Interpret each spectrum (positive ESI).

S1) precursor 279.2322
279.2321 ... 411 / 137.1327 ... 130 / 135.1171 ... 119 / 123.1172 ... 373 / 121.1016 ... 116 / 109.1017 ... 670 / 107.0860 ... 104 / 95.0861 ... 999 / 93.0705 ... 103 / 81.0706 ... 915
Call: Lipid FA 18:3 (C18H30O2, [M+H]+), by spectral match. Double-bond position and branching are not determined. Elutes at 10.1 min.
Fragment ions: 81.0706 C6H9+ (loss of C12H22O2); 93.0705 C7H9+ (loss of C11H22O2); 95.0861 C7H11+ (loss of C11H20O2); 107.0860 C8H11+ (loss of C10H20O2); 109.1017 C8H13+ (loss of C10H18O2); 121.1016 C9H13+ (loss of C9H18O2); 123.1172 C9H15+ (loss of C9H16O2); 135.1171 C10H15+ (loss of C8H16O2); 137.1327 C10H17+ (loss of C8H14O2); 279.2321 precursor

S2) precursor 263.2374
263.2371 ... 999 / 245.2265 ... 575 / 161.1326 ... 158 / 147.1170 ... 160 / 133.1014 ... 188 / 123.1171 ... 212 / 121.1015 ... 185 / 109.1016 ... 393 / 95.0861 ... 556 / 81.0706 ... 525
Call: The ion is C18H31O+. Likely class: Fatty Acyls. Estimated probability 1.00. Elutes at 10.3 min.
Fragment ions: 81.0706 C6H9+ (loss of C12H22O); 95.0861 C7H11+ (loss of C11H20O); 109.1016 C8H13+ (loss of C10H18O); 121.1015 C9H13+ (loss of C9H18O); 123.1171 C9H15+ (loss of C9H16O); 133.1014 C10H13+ (loss of C8H18O); 147.1170 C11H15+ (loss of C7H16O); 161.1326 C12H17+ (loss of C6H14O); 245.2265 C18H29+ (loss of H2O); 263.2371 precursor

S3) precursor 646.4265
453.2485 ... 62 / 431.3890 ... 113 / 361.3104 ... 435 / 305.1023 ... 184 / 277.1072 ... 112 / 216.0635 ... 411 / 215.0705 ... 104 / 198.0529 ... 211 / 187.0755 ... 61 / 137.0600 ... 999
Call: No annotation. Elutes at 10.2 min.

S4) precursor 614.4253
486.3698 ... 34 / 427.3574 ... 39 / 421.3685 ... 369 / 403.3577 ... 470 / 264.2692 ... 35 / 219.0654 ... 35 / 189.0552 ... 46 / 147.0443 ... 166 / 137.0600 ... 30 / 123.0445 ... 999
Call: No confident match or formula. Elutes at 9.9 min.

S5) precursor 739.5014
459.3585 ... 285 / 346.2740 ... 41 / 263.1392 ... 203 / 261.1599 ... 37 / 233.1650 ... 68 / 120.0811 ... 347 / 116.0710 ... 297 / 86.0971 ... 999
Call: Ion C42H67N4O7+, likely [M+H]+ of C42H66N4O7; structure open. Estimated probability 0.92. Elutes at 10.1 min.
Fragment ions: 86.0971 C5H12N+; 116.0710 C5H10NO2+; 120.0811 C8H10N+; 233.1650 C14H21N2O+; 263.1392 C14H19N2O3+; 346.2740 C22H36NO2+; 459.3585 C28H47N2O3+
Chance of each structure for C42H66N4O7 [M+H]+: 18% CCCCCC=CCC=CCCCCCCCC(=O)NC(C(=O)NC(C(=O)NC(Cc1ccccc1)C(=O)N1CCCC1C(=O)O)C(C)CC)C(C)O (in silico); 82% none of these

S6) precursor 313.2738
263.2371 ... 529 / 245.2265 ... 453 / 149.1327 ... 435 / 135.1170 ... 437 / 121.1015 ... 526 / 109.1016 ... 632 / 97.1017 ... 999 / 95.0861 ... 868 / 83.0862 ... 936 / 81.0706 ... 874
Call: The ion is C19H37O3+. Likely class: Fatty Acyls. Estimated probability 0.99. Elutes at 10.1 min.
Fragment ions: 81.0706 C6H9+; 83.0862 C6H11+; 95.0861 C7H11+; 97.1017 C7H13+; 109.1016 C8H13+; 121.1015 C9H13+ (loss of C10H24O3); 135.1170 C10H15+ (loss of C9H22O3); 149.1327 C11H17+ (loss of C8H20O3); 245.2265 C18H29+ (loss of CH8O3); 263.2371 C18H31O+ (loss of CH6O2)

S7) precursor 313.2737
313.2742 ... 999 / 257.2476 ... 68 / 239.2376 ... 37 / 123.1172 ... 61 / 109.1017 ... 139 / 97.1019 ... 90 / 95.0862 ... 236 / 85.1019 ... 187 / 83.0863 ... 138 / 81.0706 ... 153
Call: The ion is C19H37O3+. Possibly formed in the source. Estimated probability 1.00. Elutes at 10.2 min.
Fragment ions: 81.0706 C6H9+; 83.0863 C6H11+; 85.1019 C6H13+; 95.0862 C7H11+; 97.1019 C7H13+; 109.1017 C8H13+; 123.1172 C9H15+ (loss of C10H22O3); 239.2376 C16H31O+ (loss of C3H6O2); 257.2476 C16H33O2+ (loss of C3H4O); 313.2742 precursor

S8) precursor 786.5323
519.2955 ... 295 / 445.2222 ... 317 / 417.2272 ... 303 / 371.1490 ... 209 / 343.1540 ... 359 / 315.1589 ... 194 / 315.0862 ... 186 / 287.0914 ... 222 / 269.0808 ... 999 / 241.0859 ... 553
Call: Unknown. Elutes at 11.0 min.

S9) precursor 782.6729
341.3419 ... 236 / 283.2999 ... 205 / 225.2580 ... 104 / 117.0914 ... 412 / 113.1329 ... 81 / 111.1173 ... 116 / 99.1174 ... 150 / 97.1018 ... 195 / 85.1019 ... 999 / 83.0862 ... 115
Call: Ion C43H92NO10+, likely [M+NH4]+ of C43H88O10; structure open. Estimated probability 0.90. Elutes at 13.2 min.
Fragment ions: 83.0862 C6H11+; 85.1019 C6H13+; 97.1018 C7H13+; 99.1174 C7H15+; 111.1173 C8H15+; 113.1329 C8H17+; 117.0914 C6H13O2+; 225.2580 C16H33+; 283.2999 C19H39O+; 341.3419 C22H45O2+
Chance of each structure for C43H88O10 [M+NH4]+: 19% CCCCCCCCCCCCCCCCOCC(C)OCC(C)OCC(C)OCC(C)OCC(C)OCC(C)OCC(C)OCC(C)OCC(C)O (in silico); 81% none of these

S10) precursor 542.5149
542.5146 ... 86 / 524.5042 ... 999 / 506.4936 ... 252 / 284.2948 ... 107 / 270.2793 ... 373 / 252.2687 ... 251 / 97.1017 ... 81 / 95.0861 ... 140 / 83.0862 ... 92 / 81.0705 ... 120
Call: Ion C33H68NO4+, likely [M+H]+ of C33H67NO4; structure open. Estimated probability 0.99. Elutes at 11.8 min.
Fragment ions: 81.0705 C6H9+; 83.0862 C6H11+; 95.0861 C7H11+; 97.1017 C7H13+; 252.2687 C17H34N+; 270.2793 C17H36NO+; 284.2948 C18H38NO+; 506.4936 C33H64NO2+ (loss of 2 H2O); 524.5042 C33H66NO3+ (loss of H2O); 542.5146 precursor

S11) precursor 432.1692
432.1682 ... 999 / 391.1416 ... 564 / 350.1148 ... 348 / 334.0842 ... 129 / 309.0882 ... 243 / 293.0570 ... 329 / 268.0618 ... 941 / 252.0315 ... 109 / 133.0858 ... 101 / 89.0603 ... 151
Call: No annotation. Elutes at 13.8 min.

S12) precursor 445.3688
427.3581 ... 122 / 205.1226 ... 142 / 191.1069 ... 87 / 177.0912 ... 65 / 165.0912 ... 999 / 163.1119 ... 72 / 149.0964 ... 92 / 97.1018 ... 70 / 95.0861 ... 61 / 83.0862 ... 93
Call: The ion is C29H49O3+. Estimated probability 1.00. Elutes at 10.5 min.
Fragment ions: 83.0862 C6H11+; 95.0861 C7H11+; 97.1018 C7H13+; 149.0964 C10H13O+; 163.1119 C11H15O+; 165.0912 C10H13O2+; 177.0912 C11H13O2+; 191.1069 C12H15O2+; 205.1226 C13H17O2+; 427.3581 C29H47O2+ (loss of H2O)

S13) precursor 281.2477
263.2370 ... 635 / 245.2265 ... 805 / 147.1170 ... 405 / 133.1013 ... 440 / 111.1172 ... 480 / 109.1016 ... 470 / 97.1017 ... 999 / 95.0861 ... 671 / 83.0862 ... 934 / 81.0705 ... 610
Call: The ion is C18H33O2+. Estimated probability 1.00. Elutes at 10.3 min.
Fragment ions: 81.0705 C6H9+; 83.0862 C6H11+ (loss of C12H22O2); 95.0861 C7H11+ (loss of C11H22O2); 97.1017 C7H13+ (loss of C11H20O2); 109.1016 C8H13+ (loss of C10H20O2); 111.1172 C8H15+ (loss of C10H18O2); 133.1013 C10H13+ (loss of C8H20O2); 147.1170 C11H15+ (loss of C7H18O2); 245.2265 C18H29+ (loss of 2 H2O); 263.2370 C18H31O+ (loss of H2O)

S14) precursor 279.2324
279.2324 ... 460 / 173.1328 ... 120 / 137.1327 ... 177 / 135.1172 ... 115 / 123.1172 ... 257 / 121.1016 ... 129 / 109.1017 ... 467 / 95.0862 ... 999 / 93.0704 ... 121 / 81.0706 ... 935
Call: C18H30O2, seen as [M+H]+: FA 18:3. Double-bond position and branching are not determined. Elutes at 10.2 min.
Fragment ions: 81.0706 C6H9+ (loss of C12H22O2); 93.0704 C7H9+ (loss of C11H22O2); 95.0862 C7H11+ (loss of C11H20O2); 109.1017 C8H13+ (loss of C10H18O2); 121.1016 C9H13+ (loss of C9H18O2); 123.1172 C9H15+ (loss of C9H16O2); 135.1172 C10H15+ (loss of C8H16O2); 137.1327 C10H17+ (loss of C8H14O2); 279.2324 precursor

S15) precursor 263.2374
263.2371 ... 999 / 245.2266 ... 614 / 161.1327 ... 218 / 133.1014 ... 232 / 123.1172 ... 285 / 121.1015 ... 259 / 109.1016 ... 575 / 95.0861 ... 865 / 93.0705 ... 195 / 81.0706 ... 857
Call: The ion is C18H31O+. Estimated probability 1.00. Elutes at 10.0 min.
Fragment ions: 81.0706 C6H9+ (loss of C12H22O); 93.0705 C7H9+ (loss of C11H22O); 95.0861 C7H11+ (loss of C11H20O); 109.1016 C8H13+ (loss of C10H18O); 121.1015 C9H13+ (loss of C9H18O); 123.1172 C9H15+ (loss of C9H16O); 133.1014 C10H13+ (loss of C8H18O); 161.1327 C12H17+ (loss of C6H14O); 245.2266 C18H29+ (loss of H2O); 263.2371 precursor

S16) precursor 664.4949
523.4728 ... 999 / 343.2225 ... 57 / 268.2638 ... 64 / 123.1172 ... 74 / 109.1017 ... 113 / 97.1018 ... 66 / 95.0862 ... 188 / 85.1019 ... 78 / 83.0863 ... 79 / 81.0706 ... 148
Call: PE 30:0, C35H70NO8P, [M+H]+; phosphatidylethanolamine by its class-specific fragments. Sum composition; the individual chains are not resolved. Elutes at 9.9 min.
Fragment ions: 81.0706 C6H9+; 83.0863 C6H11+; 85.1019 C6H13+; 95.0862 C7H11+; 97.1018 C7H13+; 109.1017 C8H13+; 123.1172 C9H15+; 268.2638 C17H34NO+; 523.4728 C33H63O4+ (loss of C2H8NO4P)

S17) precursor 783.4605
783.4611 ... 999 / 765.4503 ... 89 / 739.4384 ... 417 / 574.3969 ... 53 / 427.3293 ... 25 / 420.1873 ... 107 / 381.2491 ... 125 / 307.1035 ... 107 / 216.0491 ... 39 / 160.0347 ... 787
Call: No annotation. Elutes at 10.1 min.

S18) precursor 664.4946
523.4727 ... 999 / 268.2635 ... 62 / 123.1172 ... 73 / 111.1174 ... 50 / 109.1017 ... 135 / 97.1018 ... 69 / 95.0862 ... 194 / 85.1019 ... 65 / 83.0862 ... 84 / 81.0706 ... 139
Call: Fragments are those of a phosphatidylethanolamine. Mass fits PE 30:0, C35H70NO8P, as [M+H]+. Sum composition; the individual chains are not resolved. Elutes at 10.0 min.
Fragment ions: 81.0706 C6H9+; 83.0862 C6H11+; 85.1019 C6H13+; 95.0862 C7H11+; 97.1018 C7H13+; 109.1017 C8H13+; 111.1174 C8H15+; 123.1172 C9H15+; 268.2635 C17H34NO+; 523.4727 C33H63O4+ (loss of C2H8NO4P)

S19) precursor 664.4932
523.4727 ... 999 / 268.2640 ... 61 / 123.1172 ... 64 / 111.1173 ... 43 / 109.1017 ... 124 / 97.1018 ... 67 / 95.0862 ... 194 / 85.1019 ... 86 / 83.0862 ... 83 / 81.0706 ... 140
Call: PE 30:0, C35H70NO8P, [M+H]+; phosphatidylethanolamine by its class-specific fragments. Only the total of carbons and double bonds is known. Elutes at 10.3 min.
Fragment ions: 81.0706 C6H9+; 83.0862 C6H11+; 85.1019 C6H13+; 95.0862 C7H11+; 97.1018 C7H13+; 109.1017 C8H13+; 111.1173 C8H15+; 123.1172 C9H15+; 268.2640 C17H34NO+; 523.4727 C33H63O4+ (loss of C2H8NO4P)

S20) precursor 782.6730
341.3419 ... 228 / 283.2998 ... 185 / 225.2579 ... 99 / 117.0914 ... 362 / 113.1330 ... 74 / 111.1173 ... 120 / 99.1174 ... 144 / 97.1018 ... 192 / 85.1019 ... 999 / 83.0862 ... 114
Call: Ion C43H92NO10+, likely [M+NH4]+ of C43H88O10; structure open. Estimated probability 0.90. Elutes at 13.3 min.
Fragment ions: 83.0862 C6H11+; 85.1019 C6H13+; 97.1018 C7H13+; 99.1174 C7H15+; 111.1173 C8H15+; 113.1330 C8H17+; 117.0914 C6H13O2+; 225.2579 C16H33+; 283.2998 C19H39O+; 341.3419 C22H45O2+
Chance of each structure for C43H88O10 [M+NH4]+: 19% CCCCCCCCCCCCCCCCOCC(C)OCC(C)OCC(C)OCC(C)OCC(C)OCC(C)OCC(C)OCC(C)OCC(C)O (in silico); 81% none of these

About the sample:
Organism: Mus musculus
Mass spectrometer: Q Exactive
Study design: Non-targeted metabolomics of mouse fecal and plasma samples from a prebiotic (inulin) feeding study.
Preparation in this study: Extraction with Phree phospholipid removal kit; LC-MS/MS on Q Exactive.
Run details: extract: Phree phospholipid removal kit; treatment: inulin prebiotic; material: feces
Data set: Plasma and Fecal Samples
